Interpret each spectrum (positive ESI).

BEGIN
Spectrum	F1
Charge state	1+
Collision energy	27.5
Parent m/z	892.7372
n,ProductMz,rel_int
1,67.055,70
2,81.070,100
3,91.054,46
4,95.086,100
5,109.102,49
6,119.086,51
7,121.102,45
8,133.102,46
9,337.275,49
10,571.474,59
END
[M+NH4]+ of TG 54:8, C57H94O6 (rule-based lipid annotation). Sum composition; the individual chains are not resolved. tR 19.2 min.
Fragment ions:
571.474 C37H63O4+
337.275 C21H37O3+
133.102 C10H13+
121.102 C9H13+
119.086 C9H11+
109.102 C8H13+
95.086 C7H11+
91.054 C7H7+
81.070 C6H9+
67.055 C5H7+

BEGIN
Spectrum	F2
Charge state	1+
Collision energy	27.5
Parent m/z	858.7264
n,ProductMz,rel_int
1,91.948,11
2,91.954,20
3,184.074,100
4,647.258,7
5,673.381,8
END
[M+H]+ of PC O-42:1, C50H100NO7P (rule-based lipid annotation). tR 19.3 min.
Fragment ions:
184.074 C5H15NO4P+

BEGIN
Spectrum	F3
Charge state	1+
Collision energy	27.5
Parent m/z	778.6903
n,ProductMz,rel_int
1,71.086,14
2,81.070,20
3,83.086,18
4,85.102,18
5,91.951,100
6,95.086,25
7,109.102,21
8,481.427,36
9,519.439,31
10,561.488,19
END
[M+NH4]+ of TG 45:2, C48H88O6 (rule-based lipid annotation). Sum composition; the individual chains are not resolved. tR 19.3 min.
Fragment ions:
561.488 C36H65O4+
519.439 C33H59O4+
481.427 C30H57O4+
109.102 C8H13+
95.086 C7H11+
85.102 C6H13+
83.086 C6H11+
81.070 C6H9+
71.086 C5H11+

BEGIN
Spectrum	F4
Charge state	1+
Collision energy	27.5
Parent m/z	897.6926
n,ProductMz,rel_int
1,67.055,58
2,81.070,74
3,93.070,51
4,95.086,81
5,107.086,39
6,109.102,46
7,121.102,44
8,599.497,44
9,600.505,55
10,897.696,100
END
Tentative composition C57H94NaO6+. tR 19.4 min.
Fragment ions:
897.696 precursor
121.102 C9H13+
109.102 C8H13+
107.086 C8H11+
95.086 C7H11+
93.070 C7H9+
81.070 C6H9+
67.055 C5H7+

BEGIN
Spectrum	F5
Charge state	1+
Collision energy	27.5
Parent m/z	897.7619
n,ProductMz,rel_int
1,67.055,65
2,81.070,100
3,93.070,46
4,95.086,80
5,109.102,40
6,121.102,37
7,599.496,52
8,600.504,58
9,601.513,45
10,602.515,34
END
Ion formula C56H101N2O6+; adduct and structure open. Another ion of the same compound would help confirm this. (p = 0.94). tR 19.4 min.
Fragment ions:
602.515 C38H68NO4+
601.513 C34H69N2O6+
600.504 C38H66NO4+
599.496 C38H65NO4+•
121.102 C9H13+
109.102 C8H13+
95.086 C7H11+
93.070 C7H9+
81.070 C6H9+
67.055 C5H7+

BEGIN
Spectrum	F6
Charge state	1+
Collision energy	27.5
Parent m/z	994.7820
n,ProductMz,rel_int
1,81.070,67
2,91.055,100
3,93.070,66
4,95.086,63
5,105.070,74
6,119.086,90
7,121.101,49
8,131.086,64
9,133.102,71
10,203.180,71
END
Ion formula C65H104NO6+; adduct and structure open. Class: Glycerolipids. (p = 0.97). tR 19.5 min.
Fragment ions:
203.180 C15H23+
133.102 C10H13+
131.086 C10H11+
121.101 C9H13+
119.086 C9H11+
105.070 C8H9+
95.086 C7H11+
93.070 C7H9+
91.055 C7H7+
81.070 C6H9+

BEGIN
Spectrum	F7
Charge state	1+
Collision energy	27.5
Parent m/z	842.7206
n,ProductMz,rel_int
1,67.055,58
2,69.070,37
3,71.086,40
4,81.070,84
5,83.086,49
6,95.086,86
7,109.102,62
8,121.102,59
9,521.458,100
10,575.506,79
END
Level 3: TG 50:5 | C53H92O6 | [M+NH4]+. tR 19.5 min.
Fragment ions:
575.506 C37H67O4+
521.458 C33H61O4+
121.102 C9H13+
109.102 C8H13+
95.086 C7H11+
83.086 C6H11+
81.070 C6H9+
71.086 C5H11+
69.070 C5H9+
67.055 C5H7+

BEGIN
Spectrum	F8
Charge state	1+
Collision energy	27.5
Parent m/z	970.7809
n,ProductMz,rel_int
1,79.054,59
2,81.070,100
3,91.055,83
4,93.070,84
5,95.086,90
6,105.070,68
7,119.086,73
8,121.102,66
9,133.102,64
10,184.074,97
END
Formula C63H100O6 ([M+NH4]+), rings plus double bonds: 14. No structure assigned. tR 19.5 min.
Fragment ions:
184.074 C9H12O4+•
133.102 C10H13+
121.102 C9H13+
119.086 C9H11+
105.070 C8H9+
95.086 C7H11+
93.070 C7H9+
91.055 C7H7+
81.070 C6H9+
79.054 C6H7+

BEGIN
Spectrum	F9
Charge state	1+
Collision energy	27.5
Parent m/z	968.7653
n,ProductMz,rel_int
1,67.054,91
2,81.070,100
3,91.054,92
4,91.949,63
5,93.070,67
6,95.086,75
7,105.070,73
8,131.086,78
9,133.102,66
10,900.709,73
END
Ion formula C63H102NO6+; adduct and structure open. Class: Glycerolipids. (p = 1.00). tR 19.5 min.
Fragment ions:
900.709 C58H94NO6+ (C5H8 lost)
133.102 C10H13+
131.086 C10H11+
105.070 C8H9+
95.086 C7H11+
93.070 C7H9+
91.054 C7H7+
81.070 C6H9+
67.054 C5H7+

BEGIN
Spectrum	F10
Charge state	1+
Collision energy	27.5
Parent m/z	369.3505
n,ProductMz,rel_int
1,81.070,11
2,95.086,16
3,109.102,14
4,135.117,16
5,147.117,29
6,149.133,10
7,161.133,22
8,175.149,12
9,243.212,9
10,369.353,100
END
Ion formula C27H45+; adduct and structure open. (p = 1.00). tR 19.5 min.
Fragment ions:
369.353 precursor
243.212 C18H27+
175.149 C13H19+
161.133 C12H17+
149.133 C11H17+
147.117 C11H15+
135.117 C10H15+
109.102 C8H13+
95.086 C7H11+
81.070 C6H9+

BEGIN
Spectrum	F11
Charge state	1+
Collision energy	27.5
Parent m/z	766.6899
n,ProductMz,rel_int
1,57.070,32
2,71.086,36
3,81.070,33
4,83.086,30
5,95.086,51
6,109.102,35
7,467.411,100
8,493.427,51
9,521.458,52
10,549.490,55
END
triacylglycerol; TG 44:1; C47H88O6; [M+NH4]+. Only the total of carbons and double bonds is known. tR 19.6 min.
Fragment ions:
549.490 C35H65O4+
521.458 C33H61O4+
493.427 C31H57O4+
467.411 C29H55O4+
109.102 C8H13+
95.086 C7H11+
83.086 C6H11+
81.070 C6H9+
71.086 C5H11+
57.070 C4H9+

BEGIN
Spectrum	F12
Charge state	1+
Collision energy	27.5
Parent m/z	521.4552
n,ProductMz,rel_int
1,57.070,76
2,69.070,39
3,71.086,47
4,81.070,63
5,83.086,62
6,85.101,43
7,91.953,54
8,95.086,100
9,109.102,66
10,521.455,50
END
Ion C33H61O4+, likely [M+H-H2O]+ of C33H62O5; structure open. (p = 0.95). tR 19.6 min.
Fragment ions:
521.455 precursor
109.102 C8H13+
95.086 C7H11+
85.101 C6H13+
83.086 C6H11+
81.070 C6H9+
71.086 C5H11+
69.070 C5H9+
57.070 C4H9+

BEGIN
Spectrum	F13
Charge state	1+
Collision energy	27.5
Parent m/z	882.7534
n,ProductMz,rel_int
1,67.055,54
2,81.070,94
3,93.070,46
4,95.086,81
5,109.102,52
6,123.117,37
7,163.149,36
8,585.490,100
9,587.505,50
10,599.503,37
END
[M+NH4]+ of TG 53:6, C56H96O6 (rule-based lipid annotation). tR 19.6 min.
Fragment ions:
599.503 C39H67O4+
587.505 C38H67O4+
585.490 C38H65O4+
163.149 C12H19+
123.117 C9H15+
109.102 C8H13+
95.086 C7H11+
93.070 C7H9+
81.070 C6H9+
67.055 C5H7+

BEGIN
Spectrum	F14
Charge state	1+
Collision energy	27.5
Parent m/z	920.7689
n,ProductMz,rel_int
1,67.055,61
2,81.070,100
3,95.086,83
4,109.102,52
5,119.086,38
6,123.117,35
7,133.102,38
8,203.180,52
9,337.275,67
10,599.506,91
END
Lipid: TG 56:8 (C59H98O6, [M+NH4]+). Only the total of carbons and double bonds is known. tR 19.7 min.
Fragment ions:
599.506 C39H67O4+
337.275 C21H37O3+
203.180 C15H23+
133.102 C10H13+
123.117 C9H15+
119.086 C9H11+
109.102 C8H13+
95.086 C7H11+
81.070 C6H9+
67.055 C5H7+

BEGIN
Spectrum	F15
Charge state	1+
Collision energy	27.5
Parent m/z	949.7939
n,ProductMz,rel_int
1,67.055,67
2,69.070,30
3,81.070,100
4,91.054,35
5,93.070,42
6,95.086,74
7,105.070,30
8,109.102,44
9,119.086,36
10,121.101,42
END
Ion formula C60H105N2O6+; adduct and structure open. Another ion of the same compound would help confirm this. (p = 0.97). tR 19.8 min.
Fragment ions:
121.101 C9H13+
119.086 C9H11+
109.102 C8H13+
105.070 C8H9+
95.086 C7H11+
93.070 C7H9+
91.054 C7H7+
81.070 C6H9+
69.070 C5H9+
67.055 C5H7+

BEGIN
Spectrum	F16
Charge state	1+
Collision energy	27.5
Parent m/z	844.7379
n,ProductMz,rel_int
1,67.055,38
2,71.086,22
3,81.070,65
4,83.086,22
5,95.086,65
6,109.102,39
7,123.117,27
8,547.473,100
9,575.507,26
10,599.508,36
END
Lipid: TG 50:4 (C53H94O6, [M+NH4]+). tR 19.9 min.
Fragment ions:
599.508 C39H67O4+
575.507 C37H67O4+
547.473 C35H63O4+
123.117 C9H15+
109.102 C8H13+
95.086 C7H11+
83.086 C6H11+
81.070 C6H9+
71.086 C5H11+
67.055 C5H7+

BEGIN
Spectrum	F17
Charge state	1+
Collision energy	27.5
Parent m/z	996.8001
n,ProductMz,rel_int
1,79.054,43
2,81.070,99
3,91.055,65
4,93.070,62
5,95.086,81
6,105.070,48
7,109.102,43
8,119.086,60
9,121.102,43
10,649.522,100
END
Tentative composition C65H106NO6+. tR 19.9 min.
Fragment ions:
649.522 C43H69O4+
121.102 C9H13+
119.086 C9H11+
109.102 C8H13+
105.070 C8H9+
95.086 C7H11+
93.070 C7H9+
91.055 C7H7+
81.070 C6H9+
79.054 C6H7+

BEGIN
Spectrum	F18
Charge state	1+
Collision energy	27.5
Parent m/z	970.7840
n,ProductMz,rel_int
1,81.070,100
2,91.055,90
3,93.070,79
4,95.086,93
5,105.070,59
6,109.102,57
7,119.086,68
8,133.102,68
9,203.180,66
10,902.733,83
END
Tentative composition C63H104NO6+. tR 19.9 min.
Fragment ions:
902.733 C59H98O6+•
203.180 C15H23+
133.102 C10H13+
119.086 C9H11+
109.102 C8H13+
105.070 C8H9+
95.086 C7H11+
93.070 C7H9+
91.055 C7H7+
81.070 C6H9+

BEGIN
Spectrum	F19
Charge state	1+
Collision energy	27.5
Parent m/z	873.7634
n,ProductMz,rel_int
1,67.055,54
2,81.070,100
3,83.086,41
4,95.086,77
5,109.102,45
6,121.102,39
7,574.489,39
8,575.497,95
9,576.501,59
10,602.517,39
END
Ion formula C54H101N2O6+; adduct and structure open. Another ion of the same compound would help confirm this. (p = 0.97). tR 19.9 min.
Fragment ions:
602.517 C38H68NO4+
576.501 C36H66NO4+
575.497 C32H67N2O6+
574.489 C36H64NO4+
121.102 C9H13+
109.102 C8H13+
95.086 C7H11+
83.086 C6H11+
81.070 C6H9+
67.055 C5H7+

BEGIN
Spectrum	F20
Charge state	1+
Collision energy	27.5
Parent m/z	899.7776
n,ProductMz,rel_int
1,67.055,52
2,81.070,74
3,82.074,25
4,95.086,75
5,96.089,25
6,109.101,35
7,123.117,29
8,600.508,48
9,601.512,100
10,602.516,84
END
Ion formula C56H103N2O6+; adduct and structure open. Another ion of the same compound would help confirm this. (p = 0.96). tR 19.9 min.
Fragment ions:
602.516 C38H68NO4+
601.512 C38H67NO4+•
123.117 C9H15+
109.101 C8H13+
95.086 C7H11+
81.070 C6H9+
67.055 C5H7+

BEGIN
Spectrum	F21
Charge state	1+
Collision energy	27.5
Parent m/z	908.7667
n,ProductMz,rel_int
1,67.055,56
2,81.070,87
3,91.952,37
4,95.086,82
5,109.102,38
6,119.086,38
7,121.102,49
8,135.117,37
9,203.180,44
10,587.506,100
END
Level 3: TG 55:7 | C58H98O6 | [M+NH4]+. Only the total of carbons and double bonds is known. tR 19.9 min.
Fragment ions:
587.506 C38H67O4+
203.180 C15H23+
135.117 C10H15+
121.102 C9H13+
119.086 C9H11+
109.102 C8H13+
95.086 C7H11+
81.070 C6H9+
67.055 C5H7+

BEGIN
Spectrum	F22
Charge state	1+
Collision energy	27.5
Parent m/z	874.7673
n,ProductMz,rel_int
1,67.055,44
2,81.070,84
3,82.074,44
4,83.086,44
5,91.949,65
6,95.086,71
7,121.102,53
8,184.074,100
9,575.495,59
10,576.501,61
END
[M+H]+ of PC O-43:0, C51H104NO7P (rule-based lipid annotation). tR 19.9 min.
Fragment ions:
184.074 C5H15NO4P+
121.102 C9H13+
95.086 C7H11+
83.086 C6H11+
81.070 C6H9+
67.055 C5H7+

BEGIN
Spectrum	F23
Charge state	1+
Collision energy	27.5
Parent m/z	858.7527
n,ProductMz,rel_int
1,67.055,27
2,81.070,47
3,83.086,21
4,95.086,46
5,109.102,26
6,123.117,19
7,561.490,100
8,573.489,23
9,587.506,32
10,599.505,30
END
Level 3: TG 51:4 | C54H96O6 | [M+NH4]+. Sum composition; the individual chains are not resolved. tR 19.9 min.
Fragment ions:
599.505 C39H67O4+
587.506 C38H67O4+
573.489 C37H65O4+
561.490 C36H65O4+
123.117 C9H15+
109.102 C8H13+
95.086 C7H11+
83.086 C6H11+
81.070 C6H9+
67.055 C5H7+

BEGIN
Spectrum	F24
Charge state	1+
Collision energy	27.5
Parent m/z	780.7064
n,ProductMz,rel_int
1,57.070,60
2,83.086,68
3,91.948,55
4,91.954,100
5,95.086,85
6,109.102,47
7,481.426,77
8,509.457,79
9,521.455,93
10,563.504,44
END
Lipid: TG 45:1 (C48H90O6, [M+NH4]+). tR 20.0 min.
Fragment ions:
563.504 C36H67O4+
521.455 C33H61O4+
509.457 C32H61O4+
481.426 C30H57O4+
109.102 C8H13+
95.086 C7H11+
83.086 C6H11+
57.070 C4H9+

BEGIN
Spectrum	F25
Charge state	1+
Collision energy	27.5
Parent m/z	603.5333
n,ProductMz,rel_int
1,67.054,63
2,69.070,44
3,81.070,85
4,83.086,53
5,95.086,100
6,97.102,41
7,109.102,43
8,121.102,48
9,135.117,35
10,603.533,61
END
Ion formula C39H71O4+; adduct and structure open. Class: Glycerolipids. (p = 1.00). tR 20.0 min.
Fragment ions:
603.533 precursor
135.117 C10H15+
121.102 C9H13+
109.102 C8H13+
97.102 C7H13+
95.086 C7H11+
83.086 C6H11+
81.070 C6H9+
69.070 C5H9+
67.054 C5H7+

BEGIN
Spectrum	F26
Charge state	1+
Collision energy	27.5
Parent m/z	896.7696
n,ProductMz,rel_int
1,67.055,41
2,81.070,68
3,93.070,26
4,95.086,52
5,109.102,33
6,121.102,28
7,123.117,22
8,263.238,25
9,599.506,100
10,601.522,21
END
[M+NH4]+ of TG 54:6, C57H98O6 (rule-based lipid annotation). tR 20.0 min.
Fragment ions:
601.522 C39H69O4+
599.506 C39H67O4+
263.238 C18H31O+
123.117 C9H15+
121.102 C9H13+
109.102 C8H13+
95.086 C7H11+
93.070 C7H9+
81.070 C6H9+
67.055 C5H7+

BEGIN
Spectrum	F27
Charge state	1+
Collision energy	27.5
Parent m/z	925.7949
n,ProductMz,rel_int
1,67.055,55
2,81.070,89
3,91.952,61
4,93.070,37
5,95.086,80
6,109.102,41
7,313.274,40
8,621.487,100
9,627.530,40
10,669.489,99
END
Ion formula C58H105N2O6+; adduct and structure open. Another ion of the same compound would help confirm this. (p = 0.98). tR 20.0 min.
Fragment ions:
627.530 C36H71N2O6+
621.487 C36H65N2O6+
313.274 C19H37O3+
109.102 C8H13+
95.086 C7H11+
93.070 C7H9+
81.070 C6H9+
67.055 C5H7+

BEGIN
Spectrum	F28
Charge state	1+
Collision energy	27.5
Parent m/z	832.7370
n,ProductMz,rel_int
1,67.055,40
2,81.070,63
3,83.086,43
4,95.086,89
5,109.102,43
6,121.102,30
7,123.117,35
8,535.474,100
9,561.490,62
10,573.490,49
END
Level 3: TG 49:3 | C52H94O6 | [M+NH4]+. tR 20.0 min.
Fragment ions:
573.490 C37H65O4+
561.490 C36H65O4+
535.474 C34H63O4+
123.117 C9H15+
121.102 C9H13+
109.102 C8H13+
95.086 C7H11+
83.086 C6H11+
81.070 C6H9+
67.055 C5H7+

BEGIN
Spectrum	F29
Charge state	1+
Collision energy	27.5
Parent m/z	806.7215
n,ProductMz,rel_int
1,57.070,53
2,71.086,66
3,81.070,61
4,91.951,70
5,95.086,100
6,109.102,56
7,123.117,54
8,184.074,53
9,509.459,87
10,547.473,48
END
triacylglycerol; TG 47:2; C50H92O6; [M+NH4]+. tR 20.0 min.
Fragment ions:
547.473 C35H63O4+
509.459 C32H61O4+
123.117 C9H15+
109.102 C8H13+
95.086 C7H11+
81.070 C6H9+
71.086 C5H11+
57.070 C4H9+

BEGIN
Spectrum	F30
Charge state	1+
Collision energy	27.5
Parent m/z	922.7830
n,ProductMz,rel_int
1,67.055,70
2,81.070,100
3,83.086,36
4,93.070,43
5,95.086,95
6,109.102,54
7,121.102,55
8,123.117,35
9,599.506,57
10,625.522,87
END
triacylglycerol; TG 56:7; C59H100O6; [M+NH4]+. tR 20.1 min.
Fragment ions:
625.522 C41H69O4+
599.506 C39H67O4+
123.117 C9H15+
121.102 C9H13+
109.102 C8H13+
95.086 C7H11+
93.070 C7H9+
83.086 C6H11+
81.070 C6H9+
67.055 C5H7+

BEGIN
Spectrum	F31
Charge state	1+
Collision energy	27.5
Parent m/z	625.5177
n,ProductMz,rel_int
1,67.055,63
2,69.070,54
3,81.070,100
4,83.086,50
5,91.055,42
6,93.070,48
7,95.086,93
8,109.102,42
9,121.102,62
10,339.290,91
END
Ion formula C41H69O4+; adduct and structure open. Class: Glycerolipids. (p = 0.99). tR 20.1 min.
Fragment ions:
339.290 C21H39O3+
121.102 C9H13+
109.102 C8H13+
95.086 C7H11+
93.070 C7H9+
91.055 C7H7+
83.086 C6H11+
81.070 C6H9+
69.070 C5H9+
67.055 C5H7+

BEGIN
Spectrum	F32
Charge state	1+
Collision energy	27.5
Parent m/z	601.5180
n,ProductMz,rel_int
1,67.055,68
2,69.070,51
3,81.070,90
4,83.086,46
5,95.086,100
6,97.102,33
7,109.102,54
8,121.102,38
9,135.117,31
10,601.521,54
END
Ion C39H69O4+, likely [M+H-H2O]+ of C39H70O5; structure open. Class: Glycerolipids. (p = 0.90). tR 20.1 min.
Fragment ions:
601.521 precursor
135.117 C10H15+
121.102 C9H13+
109.102 C8H13+
97.102 C7H13+
95.086 C7H11+
83.086 C6H11+
81.070 C6H9+
69.070 C5H9+
67.055 C5H7+

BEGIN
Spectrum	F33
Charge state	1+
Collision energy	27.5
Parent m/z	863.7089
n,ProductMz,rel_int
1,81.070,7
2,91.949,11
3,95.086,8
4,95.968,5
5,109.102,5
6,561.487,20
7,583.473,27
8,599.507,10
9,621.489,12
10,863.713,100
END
Ion C54H96NaO6+, likely [M+Na]+ of C54H96O6; structure open. Class: Glycerolipids. (p = 0.98). tR 20.1 min.
Fragment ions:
863.713 precursor
621.489 C39H66NaO4+
109.102 C8H13+
95.086 C7H11+
81.070 C6H9+

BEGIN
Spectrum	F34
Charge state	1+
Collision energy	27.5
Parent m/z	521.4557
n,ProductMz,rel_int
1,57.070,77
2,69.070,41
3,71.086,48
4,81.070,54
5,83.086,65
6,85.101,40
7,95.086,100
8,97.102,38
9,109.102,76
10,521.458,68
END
Ion C33H61O4+, likely [M+H-H2O]+ of C33H62O5; structure open. (p = 0.97). tR 20.2 min.
Fragment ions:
521.458 precursor
109.102 C8H13+
97.102 C7H13+
95.086 C7H11+
85.101 C6H13+
83.086 C6H11+
81.070 C6H9+
71.086 C5H11+
69.070 C5H9+
57.070 C4H9+

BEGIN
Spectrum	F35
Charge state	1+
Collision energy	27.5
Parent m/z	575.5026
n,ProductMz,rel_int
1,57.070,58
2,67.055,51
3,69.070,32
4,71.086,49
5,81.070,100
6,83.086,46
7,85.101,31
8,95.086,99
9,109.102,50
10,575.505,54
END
Ion formula C37H67O4+; adduct and structure open. (p = 1.00). tR 20.2 min.
Fragment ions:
575.505 precursor
109.102 C8H13+
95.086 C7H11+
85.101 C6H13+
83.086 C6H11+
81.070 C6H9+
71.086 C5H11+
69.070 C5H9+
67.055 C5H7+
57.070 C4H9+

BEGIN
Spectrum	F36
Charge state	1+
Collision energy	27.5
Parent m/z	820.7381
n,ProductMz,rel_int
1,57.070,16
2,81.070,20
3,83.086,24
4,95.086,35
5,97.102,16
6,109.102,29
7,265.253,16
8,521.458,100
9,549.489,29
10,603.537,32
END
triacylglycerol; TG 48:2; C51H94O6; [M+NH4]+. Only the total of carbons and double bonds is known. tR 20.2 min.
Fragment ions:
603.537 C39H71O4+
549.489 C35H65O4+
521.458 C33H61O4+
265.253 C18H33O+
109.102 C8H13+
97.102 C7H13+
95.086 C7H11+
83.086 C6H11+
81.070 C6H9+
57.070 C4H9+

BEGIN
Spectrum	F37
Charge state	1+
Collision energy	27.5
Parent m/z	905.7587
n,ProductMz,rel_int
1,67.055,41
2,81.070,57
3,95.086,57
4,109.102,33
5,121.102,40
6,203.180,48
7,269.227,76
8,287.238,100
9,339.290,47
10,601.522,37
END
Ion C59H101O6+, likely [M+H]+ of C59H100O6; structure open. (p = 0.92). tR 20.2 min.
Fragment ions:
601.522 C39H69O4+
339.290 C21H39O3+
287.238 C20H31O+
269.227 C20H29+
203.180 C15H23+
121.102 C9H13+
109.102 C8H13+
95.086 C7H11+
81.070 C6H9+
67.055 C5H7+

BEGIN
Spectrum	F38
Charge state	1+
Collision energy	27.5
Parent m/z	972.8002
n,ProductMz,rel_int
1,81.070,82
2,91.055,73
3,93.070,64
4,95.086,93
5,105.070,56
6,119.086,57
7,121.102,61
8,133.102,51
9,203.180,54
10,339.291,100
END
triacylglycerol; TG 60:10; C63H102O6; [M+NH4]+. tR 20.3 min.
Fragment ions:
339.291 C21H39O3+
203.180 C15H23+
133.102 C10H13+
121.102 C9H13+
119.086 C9H11+
105.070 C8H9+
95.086 C7H11+
93.070 C7H9+
91.055 C7H7+
81.070 C6H9+

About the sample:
Organism or sample type: Mus musculus
MS platform: Thermo Q Exactive Orbitrap
Study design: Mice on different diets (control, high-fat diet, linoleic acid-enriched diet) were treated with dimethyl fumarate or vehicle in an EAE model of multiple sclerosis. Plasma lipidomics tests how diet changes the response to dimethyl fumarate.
This injection: material: blood plasma; medium: high-fat diet; treatment: vehicle; chromatography: Reversed phase; Thermo Acclaim C30 (150 x 2.1mm,3um); diet: HFD
Title: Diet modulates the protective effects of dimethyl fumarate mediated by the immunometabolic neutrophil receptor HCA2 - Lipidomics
